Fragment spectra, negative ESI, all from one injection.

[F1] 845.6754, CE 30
(78.9578,21); (98.9855,13) (H4O4P-); (121.8429,13); (130.8723,13); (168.0422,75) (C4H11NO4P-); (189.0479,13); (302.8368,20); (306.2809,15); (450.6764,14); (480.8166,15); (484.0096,14); (508.4801,15); (785.6549,100) (C45H90N2O6P- (loss of C2H4O2))
Interpretation: SM 41:1;O2, C46H93N2O6P, [M+HCOO]-; sphingomyelin by its class-specific fragments. Retention 1017 s.

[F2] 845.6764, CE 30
(58.9209,45); (168.0423,61) (C4H11NO4P-); (169.2142,44); (246.3118,50); (250.0092,55); (285.1195,47); (292.0799,45); (302.8248,96); (337.2025,52) (C19H29O5-); (704.0108,59); (733.0814,60); (785.6566,100)
Interpretation: Lipid: SM 41:1;O2 (C46H93N2O6P, [M+HCOO]-). Only the total of carbons and double bonds is known. Retention 1027 s.

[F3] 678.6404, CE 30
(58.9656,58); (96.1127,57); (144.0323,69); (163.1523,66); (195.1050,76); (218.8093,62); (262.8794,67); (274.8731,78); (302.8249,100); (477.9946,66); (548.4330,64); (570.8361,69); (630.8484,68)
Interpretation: Unknown. Retention 1054 s.

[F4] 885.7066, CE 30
(144.9418,19); (155.8488,21); (155.8560,19); (168.0422,76) (C4H11NO4P-); (210.8531,19); (225.9322,19); (272.7786,21); (272.7948,19); (302.8202,68); (302.8424,52); (328.9814,19); (346.8202,18); (349.0894,27); (364.6933,18); (704.9925,22); (705.0581,38); (772.7463,32); (825.6884,100)
Interpretation: Level 3: SM 44:2;O2 | C49H97N2O6P | [M+HCOO]-. Retention 1028 s.

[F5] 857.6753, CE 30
(62.0164,20); (74.8975,14); (78.9577,24); (84.9116,15); (168.0425,79) (C4H11NO4P-); (210.9068,77); (210.9186,100); (210.9360,17); (296.8872,17); (302.8331,52); (303.1374,18); (359.9123,14); (386.4744,13); (425.8177,16); (428.2566,15) (C22H39NO5P-); (430.9905,17); (601.3058,15); (607.9558,16); (785.9375,19); (797.6539,79) (C46H90N2O6P- (loss of C2H4O2))
Interpretation: [M+HCOO]- of SM 42:2;O2, C47H93N2O6P (rule-based lipid annotation). Retention 1001 s.

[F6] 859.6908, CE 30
(62.0852,24); (106.8505,19); (115.9195,17); (168.0423,64) (C4H11NO4P-); (183.0095,21); (302.8293,100); (440.8702,20); (446.1952,19); (639.3781,21); (702.6531,28) (C42H89NO4P-); (798.4492,22); (799.6687,64) (C46H92N2O6P- (loss of C2H4O2))
Interpretation: SM 42:1;O2, C47H95N2O6P, [M+HCOO]-; sphingomyelin by its class-specific fragments. Retention 1031 s.

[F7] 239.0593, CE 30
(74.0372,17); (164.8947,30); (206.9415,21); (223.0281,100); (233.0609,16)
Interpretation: No confident match or formula. Retention 1016 s.

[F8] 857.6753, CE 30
(78.9579,25); (88.0891,6); (168.0423,90) (C4H11NO4P-); (200.9528,6); (395.1955,7) (C16H32N2O7P-); (531.0079,7); (532.0561,7); (578.8800,7); (587.4811,7) (C34H68O5P-); (670.5753,7); (684.6926,7); (797.6537,100) (C46H90N2O6P- (loss of C2H4O2))
Interpretation: Fragments are those of a sphingomyelin. Mass fits SM 42:2;O2, C47H93N2O6P, as [M+HCOO]-. Retention 991 s.

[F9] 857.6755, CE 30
(124.9877,30); (167.0361,35); (168.0421,75) (C4H11NO4P-); (222.9491,35); (226.7824,36); (239.8042,28); (302.8284,76); (332.0769,33); (462.0851,35); (474.1508,45); (560.5458,33); (797.6531,100) (C46H90N2O6P- (loss of C2H4O2))
Interpretation: sphingomyelin; SM 42:2;O2; C47H93N2O6P; [M+HCOO]-. Sum composition; the individual chains are not resolved. Retention 1011 s.

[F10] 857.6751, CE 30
(63.0092,8) (CH3O3-); (78.9579,17); (90.0144,8); (118.8588,9); (168.0423,88) (C4H11NO4P-); (202.0228,8); (302.8292,19); (322.1052,9) (C12H21NO7P-); (671.3895,9); (702.6375,10); (797.6562,100)
Interpretation: Level 3: SM 42:2;O2 | C47H93N2O6P | [M+HCOO]-. Retention 971 s.

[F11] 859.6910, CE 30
(78.9578,23); (168.0421,82) (C4H11NO4P-); (207.9912,14); (241.2330,14); (266.0604,12); (302.8401,16); (381.3138,13) (C20H46O4P-); (387.7910,12); (525.1710,14); (580.8658,13); (799.6690,100) (C46H92N2O6P- (loss of C2H4O2))
Interpretation: SM 42:1;O2, C47H95N2O6P, [M+HCOO]-; sphingomyelin by its class-specific fragments. Sum composition; the individual chains are not resolved. Retention 1062 s.

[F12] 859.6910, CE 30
(78.9579,26); (98.0275,4); (168.0422,61) (C4H11NO4P-); (192.1064,5); (280.9906,4); (302.8224,14); (302.8454,4); (799.6688,100) (C46H92N2O6P- (loss of C2H4O2))
Interpretation: Level 3: SM 42:1;O2 | C47H95N2O6P | [M+HCOO]-. Retention 1052 s.

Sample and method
Acquired on: Thermo Q Exactive HF-X Orbitrap
Preparation in this study: Cells treated 24 h, MTBE/methanol lipid extraction with SPLASH LIPIDOMIX internal standard; reversed phase C30 LC, Q Exactive HF-X, polarity switching, MS 200-1400 m/z.
Study design: Hep3B liver cells expressing wild type or I148M mutant PNPLA3 were grown with or without oleic acid to study effects on the cellular lipidome. The design crosses genotype with oleic acid supplementation, with three biological replicates and technical injections each.
Run type: pooled QC
Method: data-dependent MS2, negative mode
Sample metadata: material: Hep3B Cells; chromatography: Reversed phase; Thermo Accucore C30 (150 x 2.1mm,2.6um)
Project: Hep3B PNPLA3 wild type and PNPLA3(I148M) lipidomics
